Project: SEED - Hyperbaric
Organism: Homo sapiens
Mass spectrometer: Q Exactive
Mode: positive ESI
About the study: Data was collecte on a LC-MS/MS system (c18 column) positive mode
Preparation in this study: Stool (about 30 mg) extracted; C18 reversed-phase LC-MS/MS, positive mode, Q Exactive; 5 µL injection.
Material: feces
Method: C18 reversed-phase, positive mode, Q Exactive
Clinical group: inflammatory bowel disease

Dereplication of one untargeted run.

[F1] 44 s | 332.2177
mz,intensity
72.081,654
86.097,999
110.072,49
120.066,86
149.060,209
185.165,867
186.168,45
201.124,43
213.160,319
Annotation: Likely formula C15H29N3O5 ([M+H]+, ion C15H30N3O5+).
Peaks: m/z 213.160 C11H21N2O2+ loss of C4H9NO3; m/z 201.124 C9H17N2O3+ loss of C6H13NO2; m/z 185.165 C10H21N2O+ loss of C5H9NO4; m/z 149.060 C9H9O2+ loss of C6H21N3O3; m/z 120.066 C4H10NO3+; m/z 110.072 C5H8N3+; m/z 86.097 C5H12N+; m/z 72.081 C4H10N+
Chance of each structure for C15H29N3O5 [M+H]+: 0.09 Leu-Val-Thr, CC(C)CC(N)C(=O)NC(C(=O)NC(C(=O)O)C(C)O)C(C)C; 0.03 Ile-Val-Thr, CCC(C)C(N)C(=O)NC(C(=O)NC(C(=O)O)C(C)O)C(C)C; 0.88 something else

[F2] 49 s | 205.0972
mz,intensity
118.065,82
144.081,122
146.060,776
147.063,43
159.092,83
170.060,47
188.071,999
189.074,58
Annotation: C11H12N2O2, seen as [M+H]+. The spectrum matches Tryptophan, NC(Cc1c[nH]c2ccccc12)C(=O)O (MSI level 2). Alternative with the same formula: O=C(O)CNCc1c[nH]c2ccccc12. Compound class: Organoheterocyclic compounds > Indoles and derivatives.
Peaks: m/z 188.071 C11H10NO2+ loss of NH3; m/z 170.060 C11H8NO+ loss of H2O + NH3; m/z 159.092 C10H11N2+ loss of CH2O2; m/z 146.060 C9H8NO+ loss of C2H5NO; m/z 144.081 C10H10N+ loss of CH3NO2; m/z 118.065 C8H8N+ loss of C3H5NO2

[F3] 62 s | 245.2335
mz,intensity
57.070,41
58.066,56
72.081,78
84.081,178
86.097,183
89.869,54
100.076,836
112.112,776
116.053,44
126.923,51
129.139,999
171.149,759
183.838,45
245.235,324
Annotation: [M+H]+ of N1-acetylspermine (C12H28N4O); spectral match. CC(O)=NCCCNCCCCNCCCN.
Peaks: m/z 245.235 C12H29N4O+ (precursor); m/z 171.149 C9H19N2O+ loss of C3H10N2; m/z 129.139 C7H17N2+ loss of C5H12N2O; m/z 112.112 C7H14N+ loss of C5H15N3O; m/z 100.076 C5H10NO+ loss of C7H19N3; m/z 84.081 C5H10N+ loss of C7H19N3O; m/z 72.081 C4H10N+ loss of C8H19N3O; m/z 58.066 C3H8N+ loss of C9H21N3O

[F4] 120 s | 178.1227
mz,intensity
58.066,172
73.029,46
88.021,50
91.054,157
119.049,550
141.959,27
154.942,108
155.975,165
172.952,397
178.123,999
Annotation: Ion formula C11H16NO+; adduct and structure open.
Peaks: m/z 178.123 C11H16NO+ (precursor); m/z 119.049 C8H7O+ loss of C3H9N; m/z 91.054 C7H7+ loss of C4H9NO; m/z 58.066 C3H8N+ loss of C8H8O
Chance of each structure for C11H16NO [M]+: 0.30 (2-formylphenyl)methyl-trimethylazanium, C[N+](C)(C)Cc1ccccc1C=O; 0.27 (3-formylphenyl)methyl-trimethylazanium, C[N+](C)(C)Cc1cccc(C=O)c1; 0.10 trimethyl(phenacyl)azanium, C[N+](C)(C)CC(=O)c1ccccc1; 0.08 (4-formylphenyl)methyl-trimethylazanium, C[N+](C)(C)Cc1ccc(C=O)cc1; 0.25 something else

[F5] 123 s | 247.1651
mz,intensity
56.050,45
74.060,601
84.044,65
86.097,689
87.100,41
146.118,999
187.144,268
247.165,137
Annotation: Level 3: related to the [M+H]+ ion of Thr-Ile, CCC(C)C(NC(=O)C(N)C(C)O)C(=O)O, with +CH2 (+14.0157 Da). Formula C11H22N2O4, [M+H]+. Suggests one more CH2 (methylated form or homolog). Treat the relationship as a lead only.
Peaks: m/z 247.165 C11H23N2O4+ (precursor); m/z 187.144 C9H19N2O2+ loss of C2H4O2; m/z 146.118 C7H16NO2+ loss of C4H7NO2; m/z 86.097 C5H12N+ loss of C6H11NO4; m/z 84.044 C4H6NO+ loss of C7H17NO3; m/z 74.060 C3H8NO+ loss of C8H15NO3; m/z 56.050 C3H6N+ loss of C8H17NO4

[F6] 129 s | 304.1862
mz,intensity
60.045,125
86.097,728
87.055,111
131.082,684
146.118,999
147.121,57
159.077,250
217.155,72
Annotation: Likely formula C13H25N3O5 ([M+H]+, ion C13H26N3O5+).
Peaks: m/z 217.155 C10H21N2O3+ loss of C3H5NO2; m/z 159.077 C6H11N2O3+ loss of C7H15NO2; m/z 146.118 C7H16NO2+ loss of C6H10N2O3; m/z 131.082 C5H11N2O2+ loss of C8H15NO3; m/z 87.055 C3H7N2O+; m/z 86.097 C5H12N+; m/z 60.045 C2H6NO+

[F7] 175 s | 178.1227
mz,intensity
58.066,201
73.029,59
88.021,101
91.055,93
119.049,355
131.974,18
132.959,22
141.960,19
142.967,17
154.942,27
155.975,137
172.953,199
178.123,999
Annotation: Ion formula C11H16NO+; adduct and structure open.
Peaks: m/z 178.123 C11H16NO+ (precursor); m/z 119.049 C8H7O+ loss of C3H9N; m/z 91.055 C7H7+ loss of C4H9NO; m/z 58.066 C3H8N+ loss of C8H8O
Chance of each structure for C11H16NO [M]+: 0.30 (2-formylphenyl)methyl-trimethylazanium, C[N+](C)(C)Cc1ccccc1C=O; 0.27 (3-formylphenyl)methyl-trimethylazanium, C[N+](C)(C)Cc1cccc(C=O)c1; 0.10 trimethyl(phenacyl)azanium, C[N+](C)(C)CC(=O)c1ccccc1; 0.08 (4-formylphenyl)methyl-trimethylazanium, C[N+](C)(C)Cc1ccc(C=O)cc1; 0.25 something else

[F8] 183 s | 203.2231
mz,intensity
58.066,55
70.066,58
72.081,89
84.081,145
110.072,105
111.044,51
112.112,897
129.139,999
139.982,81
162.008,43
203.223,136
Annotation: Neutral formula C10H26N4 ([M+H]+); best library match Spermine, SMILES NCCCNCCCCNCCCN. No standard was run, so an isomer is possible. Belongs to Organonitrogen compounds.
Peaks: m/z 203.223 C10H27N4+ (precursor); m/z 129.139 C7H17N2+ loss of C3H10N2; m/z 84.081 C5H10N+ loss of C5H17N3; m/z 72.081 C4H10N+ loss of C6H17N3; m/z 70.066 C4H8N+ loss of C6H19N3; m/z 58.066 C3H8N+ loss of C7H19N3

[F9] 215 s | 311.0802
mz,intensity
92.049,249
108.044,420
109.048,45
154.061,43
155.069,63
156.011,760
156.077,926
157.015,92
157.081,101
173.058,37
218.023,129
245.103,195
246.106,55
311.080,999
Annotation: [M+H]+, C12H14N4O4S, COc1cc(NS(=O)(=O)c2ccc(N)cc2)nc(OC)n1, Sulfadimethoxine [level 2] Ambiguous: Sulfadoxine (COc1ncnc(NS(=O)(=O)c2ccc(N)cc2)c1OC) fits too.
Peaks: m/z 311.080 C12H15N4O4S+ (precursor); m/z 245.103 C12H13N4O2+ loss of H2O2S; m/z 218.023 C6H8N3O4S+ loss of C6H7N; m/z 156.077 C6H10N3O2+ loss of C6H5NO2S; m/z 156.011 C6H6NO2S+ loss of C6H9N3O2; m/z 154.061 C6H8N3O2+ loss of C6H7NO2S; m/z 108.044 C6H6NO+; m/z 92.049 C6H6N+

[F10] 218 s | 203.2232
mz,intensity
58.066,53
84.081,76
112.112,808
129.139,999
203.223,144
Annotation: [M+H]+, C10H26N4, NCCCNCCCCNCCCN, Spermine [level 2]. Class: Organic nitrogen compounds > Organonitrogen compounds.
Peaks: m/z 203.223 C10H27N4+ (precursor); m/z 129.139 C7H17N2+ loss of C3H10N2; m/z 84.081 C5H10N+ loss of C5H17N3; m/z 58.066 C3H8N+ loss of C7H19N3

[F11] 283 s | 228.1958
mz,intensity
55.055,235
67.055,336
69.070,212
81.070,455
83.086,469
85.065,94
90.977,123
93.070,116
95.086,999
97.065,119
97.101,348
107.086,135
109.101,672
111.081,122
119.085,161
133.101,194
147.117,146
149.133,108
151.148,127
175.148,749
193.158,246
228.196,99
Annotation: Ion formula C13H26NO2+; adduct and structure open. Class: Fatty Acyls.
Peaks: m/z 228.196 C13H26NO2+ (precursor); m/z 193.158 C13H21O+ loss of H2O + NH3; m/z 175.148 C13H19+ loss of 2 H2O + NH3; m/z 151.148 C11H19+ loss of C2H7NO2; m/z 149.133 C11H17+ loss of C2H9NO2; m/z 147.117 C11H15+ loss of C2H11NO2; m/z 133.101 C10H13+ loss of C3H13NO2; m/z 119.085 C9H11+ loss of C4H15NO2; m/z 111.081 C7H11O+ loss of C6H15NO; m/z 109.101 C8H13+ loss of C5H13NO2; m/z 107.086 C8H11+ loss of C5H15NO2; m/z 97.101 C7H13+ loss of C6H13NO2; m/z 97.065 C6H9O+ loss of C7H17NO; m/z 95.086 C7H11+ loss of C6H15NO2; m/z 93.070 C7H9+ loss of C6H17NO2; m/z 85.065 C5H9O+ loss of C8H17NO; m/z 83.086 C6H11+ loss of C7H15NO2; m/z 81.070 C6H9+ loss of C7H17NO2; m/z 69.070 C5H9+ loss of C8H17NO2; m/z 67.055 C5H7+ loss of C8H19NO2; m/z 55.055 C4H7+ loss of C9H19NO2

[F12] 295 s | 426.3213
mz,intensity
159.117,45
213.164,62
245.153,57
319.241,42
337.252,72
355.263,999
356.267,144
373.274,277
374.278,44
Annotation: Level 2: cholic acid | C24H40O5 | [M+NH4]+ | OC1CC2CC(O)CCC2(C)C2CC(O)C3(C)C(C(C)CCC(=O)O)CCC3C12. Belongs to Lipids and lipid-like molecules > Steroids and steroid derivatives.
Peaks: m/z 373.274 C24H37O3+ loss of 2 H2O + NH3; m/z 355.263 C24H35O2+ loss of H9NO3; m/z 337.252 C24H33O+ loss of H11NO4; m/z 213.164 C16H21+; m/z 159.117 C12H15+

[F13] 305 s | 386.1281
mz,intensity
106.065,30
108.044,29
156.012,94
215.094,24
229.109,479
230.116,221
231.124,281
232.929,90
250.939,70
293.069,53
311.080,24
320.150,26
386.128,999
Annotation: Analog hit: Sulfapyrazole | Cc1cc(NS(=O)(=O)c2ccc(N)cc2)n(-c2ccccc2)n1 | [M+H]+ | delta +57.0215 | +C2H3NO. Formula C18H19N5O3S, [M+H]+. The formula is firmer than the structure.
Peaks: m/z 386.128 C18H20N5O3S+ (precursor); m/z 231.124 C12H15N4O+ loss of C6H5NO2S; m/z 230.116 C12H14N4O+•; m/z 229.109 C12H13N4O+ loss of C6H7NO2S; m/z 215.094 C11H11N4O+ loss of C7H9NO2S; m/z 156.012 C6H6NO2S+; m/z 108.044 C6H6NO+; m/z 106.065 C7H8N+

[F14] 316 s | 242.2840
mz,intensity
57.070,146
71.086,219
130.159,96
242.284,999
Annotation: Ion formula C16H36N+; adduct and structure open. Class: Organonitrogen compounds.
Peaks: m/z 242.284 C16H36N+ (precursor); m/z 130.159 C8H20N+ loss of C8H16; m/z 71.086 C5H11+ loss of C11H25N; m/z 57.070 C4H9+ loss of C12H27N

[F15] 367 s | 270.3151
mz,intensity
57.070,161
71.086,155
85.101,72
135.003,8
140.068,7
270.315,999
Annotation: Ion formula C18H40N+; adduct and structure open. Class: Organonitrogen compounds.
Peaks: m/z 270.315 C18H40N+ (precursor); m/z 85.101 C6H13+ loss of C12H27N; m/z 71.086 C5H11+ loss of C13H29N; m/z 57.070 C4H9+

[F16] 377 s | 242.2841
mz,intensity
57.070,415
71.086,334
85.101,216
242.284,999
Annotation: Ion formula C16H36N+; adduct and structure open. Class: Organonitrogen compounds.
Peaks: m/z 242.284 C16H36N+ (precursor); m/z 85.101 C6H13+ loss of C10H23N; m/z 71.086 C5H11+ loss of C11H25N; m/z 57.070 C4H9+ loss of C12H27N

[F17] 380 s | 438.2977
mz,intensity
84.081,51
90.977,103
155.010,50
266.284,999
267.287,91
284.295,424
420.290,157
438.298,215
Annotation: Likely formula C21H44NO6P ([M+H]+, ion C21H45NO6P+). Class: Glycerophospholipids.
Peaks: m/z 438.298 C21H45NO6P+ (precursor); m/z 284.295 C18H38NO+ loss of C3H7O5P; m/z 266.284 C18H36N+ loss of C3H9O6P; m/z 155.010 C3H8O5P+; m/z 84.081 C5H10N+

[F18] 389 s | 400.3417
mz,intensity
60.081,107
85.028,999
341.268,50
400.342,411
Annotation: Ion formula C23H46NO4+; adduct and structure open. Class: Fatty Acyls.
Peaks: m/z 400.342 C23H46NO4+ (precursor); m/z 341.268 C20H37O4+ loss of C3H9N; m/z 85.028 C4H5O2+; m/z 60.081 C3H10N+

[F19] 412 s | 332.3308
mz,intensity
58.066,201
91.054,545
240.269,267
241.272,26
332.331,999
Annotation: Benzyl-dimethyl-tetradecylammonium, CCCCCCCCCCCCCC[N+](C)(C)Cc1ccccc1 or a close isomer (C23H42N, [M]+). Class: Benzene and substituted derivatives.
Peaks: m/z 332.331 C23H42N+ (precursor); m/z 240.269 C16H34N+ loss of C7H8; m/z 91.054 C7H7+; m/z 58.066 C3H8N+
Chance of each structure for C23H42N [M]+: 0.97 Benzyl-dimethyl-tetradecylammonium, CCCCCCCCCCCCCC[N+](C)(C)Cc1ccccc1; 0.03 something else

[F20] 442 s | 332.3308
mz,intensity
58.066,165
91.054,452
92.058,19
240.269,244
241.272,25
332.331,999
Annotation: Benzyl-dimethyl-tetradecylammonium, CCCCCCCCCCCCCC[N+](C)(C)Cc1ccccc1 or a close isomer (C23H42N, [M]+). Class: Benzene and substituted derivatives.
Peaks: m/z 332.331 C23H42N+ (precursor); m/z 240.269 C16H34N+ loss of C7H8; m/z 91.054 C7H7+; m/z 58.066 C3H8N+
Chance of each structure for C23H42N [M]+: 0.97 Benzyl-dimethyl-tetradecylammonium, CCCCCCCCCCCCCC[N+](C)(C)Cc1ccccc1; 0.03 something else

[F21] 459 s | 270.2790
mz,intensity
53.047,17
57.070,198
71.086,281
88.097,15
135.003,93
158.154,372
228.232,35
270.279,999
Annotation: Likely formula C17H35NO ([M+H]+, ion C17H36NO+).
Peaks: m/z 270.279 C17H36NO+ (precursor); m/z 228.232 C14H30NO+ loss of C3H6; m/z 158.154 C9H20NO+ loss of C8H16; m/z 71.086 C5H11+ loss of C12H25NO; m/z 57.070 C4H9+
Chance of each structure for C17H35NO [M+H]+: 0.24 N,N-bis(2-ethylhexyl)formamide, CCCCC(CC)CN(C=O)CC(CC)CCCC; 0.06 N-octylnonanamide, CCCCCCCCNC(=O)CCCCCCCC; 0.04 N,N-dioctylformamide, CCCCCCCCN(C=O)CCCCCCCC; 0.66 something else

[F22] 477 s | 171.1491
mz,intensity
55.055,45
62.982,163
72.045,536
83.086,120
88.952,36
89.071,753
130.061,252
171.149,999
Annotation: Likely formula C9H18N2O ([M+H]+, ion C9H19N2O+).
Peaks: m/z 171.149 C9H19N2O+ (precursor); m/z 89.071 C3H9N2O+ loss of C6H10; m/z 83.086 C6H11+ loss of C3H8N2O; m/z 72.045 C3H6NO+ loss of C6H13N; m/z 55.055 C4H7+ loss of C5H12N2O
Chance of each structure for C9H18N2O [M+H]+: 0.32 3-Cyclohexyl-1,1-dimethylurea, CN(C)C(=O)NC1CCCCC1; 0.68 something else

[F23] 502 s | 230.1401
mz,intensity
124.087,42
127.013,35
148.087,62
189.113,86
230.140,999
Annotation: Ion formula C12H16N5+; adduct and structure open.
Peaks: m/z 230.140 C12H16N5+ (precursor); m/z 189.113 C10H13N4+ loss of C2H3N; m/z 148.087 C8H10N3+ loss of C4H6N2; m/z 124.087 C6H10N3+ loss of C6H6N2

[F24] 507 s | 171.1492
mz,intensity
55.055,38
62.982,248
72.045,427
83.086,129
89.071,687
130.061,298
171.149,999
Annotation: Likely formula C9H18N2O ([M+H]+, ion C9H19N2O+).
Peaks: m/z 171.149 C9H19N2O+ (precursor); m/z 89.071 C3H9N2O+ loss of C6H10; m/z 83.086 C6H11+ loss of C3H8N2O; m/z 72.045 C3H6NO+ loss of C6H13N; m/z 55.055 C4H7+ loss of C5H12N2O
Chance of each structure for C9H18N2O [M+H]+: 0.32 3-Cyclohexyl-1,1-dimethylurea, CN(C)C(=O)NC1CCCCC1; 0.68 something else

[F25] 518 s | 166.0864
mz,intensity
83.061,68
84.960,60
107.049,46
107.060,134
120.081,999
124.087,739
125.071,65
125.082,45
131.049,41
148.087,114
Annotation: [M+H]+ of C9H11NO2: Phenylalanine, NC(Cc1ccccc1)C(=O)O.
Peaks: m/z 131.049 C9H7O+ loss of H2O + NH3; m/z 120.081 C8H10N+ phenylalanine immonium; m/z 107.049 C7H7O+ loss of C2H5NO
Chance of each structure for C9H11NO2 [M+H]+: 0.91 Phenylalanine, NC(Cc1ccccc1)C(=O)O; 0.09 something else
